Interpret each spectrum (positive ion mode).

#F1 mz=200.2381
s (above 25% of base peak): 200.238 [C13H30N+ precursor] | m (5-25%): 116.144 [C7H18N+ loss of C6H12] | w (below 5%): 110.975 114.129 117.147
Assignment: Composition C13H30N+; not identified further. Eluted at 274 s.

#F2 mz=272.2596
s (above 25% of base peak): 254.248 [C16H32NO+ loss of H2O] | m (5-25%): 86.060 [C4H8NO+] 100.076 [C5H10NO+] 255.253 272.259 [C16H34NO2+ precursor] | w (below 5%): 70.065 118.087 [C5H12NO2+] 186.221
Assignment: Ion C16H34NO2+, likely [M+H]+ of C16H33NO2; structure open. Eluted at 316 s.
Candidates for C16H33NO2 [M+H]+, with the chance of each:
- CCCCCCCCCCCCN1CCOC(O)C1 (in silico): 11%
- none of these: 89%

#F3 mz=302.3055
s (above 25% of base peak): 302.306 [C18H40NO2+ precursor] | m (5-25%): 88.077 106.086 284.293 [C18H38NO+ loss of H2O]
Assignment: Composition C18H40NO2+; not identified further. Eluted at 345 s.

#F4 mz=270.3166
s (above 25% of base peak): 186.222 [C12H28N+ loss of C6H12] 270.316 [C18H40N+ precursor] | m (5-25%): 187.226 | w (below 5%): 85.102 102.129 [C6H16N+] 114.129 184.208
Assignment: Composition C18H40N+; not identified further. Likely class: Organonitrogen compounds. Eluted at 357 s.

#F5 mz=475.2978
s (above 25% of base peak): 251.047 307.110 [C16H20O4P+] 363.173 [C20H28O4P+] | m (5-25%): 252.050 308.114 364.174 419.233 [C24H36O4P+ loss of C4H8] | w (below 5%): 365.182
Assignment: Ion C28H44O4P+, likely [M+H]+ of C28H43O4P; structure open. Likely class: Organic phosphoric acids and derivatives. Eluted at 469 s.
Candidates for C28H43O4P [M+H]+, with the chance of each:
- bis(2,4-ditert-butylphenyl) hydrogen phosphate, CC(C)(C)c1ccc(OP(=O)(O)Oc2ccc(C(C)(C)C)cc2C(C)(C)C)c(C(C)(C)C)c1: 30%
- bis(2,6-ditert-butylphenyl) hydrogen phosphate, CC(C)(C)c1cccc(C(C)(C)C)c1OP(=O)(O)Oc1c(C(C)(C)C)cccc1C(C)(C)C: 7%
- CC(C)(C)CC(C)(C)c1ccc(OP(=O)(O)Oc2ccc(C(C)(C)CC(C)(C)C)cc2)cc1: 4%
- bis(3,5-ditert-butylphenyl) hydrogen phosphate, CC(C)(C)c1cc(OP(=O)(O)Oc2cc(C(C)(C)C)cc(C(C)(C)C)c2)cc(C(C)(C)C)c1: 3%
- none of these: 56%

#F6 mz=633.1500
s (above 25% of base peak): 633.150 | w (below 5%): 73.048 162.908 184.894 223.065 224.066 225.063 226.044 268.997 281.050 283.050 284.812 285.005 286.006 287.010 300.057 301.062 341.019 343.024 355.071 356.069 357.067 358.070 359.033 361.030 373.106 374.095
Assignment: Not annotated. Eluted at 529 s.

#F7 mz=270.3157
s (above 25% of base peak): 186.222 [C12H28N+ loss of C6H12] 270.315 [C18H40N+ precursor] | m (5-25%): 158.190 [C10H24N+] 176.147 | w (below 5%): 102.128 [C6H16N+] 254.245
Assignment: Composition C18H40N+; not identified further. Likely class: Organonitrogen compounds. Eluted at 604 s.

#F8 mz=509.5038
s (above 25% of base peak): 254.249 [C16H32NO+] 282.280 [C18H36NO+] | m (5-25%): 80.949 132.988 184.891 226.215 [C14H28NO+] 253.264 [C16H33N2+] 255.251 271.272 [C16H35N2O+] 281.293 [C18H37N2+] 283.283 299.307 [C18H39N2O+] 310.312 [C20H40NO+] | w (below 5%): 216.918 227.221 284.285
Assignment: Ion C32H65N2O2+, likely [M+H]+ of C32H64N2O2; structure open. Eluted at 629 s.
Candidates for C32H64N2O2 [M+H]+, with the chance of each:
- N-[2-(tetradecanoylamino)ethyl]hexadecanamide, CCCCCCCCCCCCCCCC(=O)NCCNC(=O)CCCCCCCCCCCCC: 50%
- none of these: 50%

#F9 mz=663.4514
s (above 25% of base peak): 439.205 [C26H32O4P+] 495.265 [C30H40O4P+] 496.271 551.328 [C34H48O4P+] 552.334 607.389 [C38H56O4P+ loss of C4H8] | m (5-25%): 383.140 [C22H24O4P+] 440.209 497.270 608.393 663.456 [C42H64O4P+ precursor] | w (below 5%): 80.948 90.977 147.117 216.922 226.952 327.080 364.177 384.144 553.338 609.401 [C38H58O4P+ loss of C4H6]
Assignment: C42H63O4P, seen as [M+H]+. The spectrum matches Tris(2,4-di-tert-butylphenyl)phosphate, CC(C)(C)c1ccc(OP(=O)(Oc2ccc(C(C)(C)C)cc2C(C)(C)C)Oc2ccc(C(C)(C)C)cc2C(C)(C)C)c(C(C)(C)C)c1 (MSI level 2). Eluted at 653 s.

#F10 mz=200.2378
s (above 25% of base peak): 200.238 [C13H30N+ precursor] | m (5-25%): 91.054 116.144 [C7H18N+ loss of C6H12] | w (below 5%): 96.936 159.092 184.089
Assignment: Composition C13H30N+; not identified further. Likely class: Organonitrogen compounds. Eluted at 728 s.

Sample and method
MS platform: maXis
Sample metadata: run type: blank; method: C18 RP-UHPLC, Bruker maXis Impact
Project: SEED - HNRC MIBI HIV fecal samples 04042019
Tags: CMI, SEED, HIV, fecal, Human
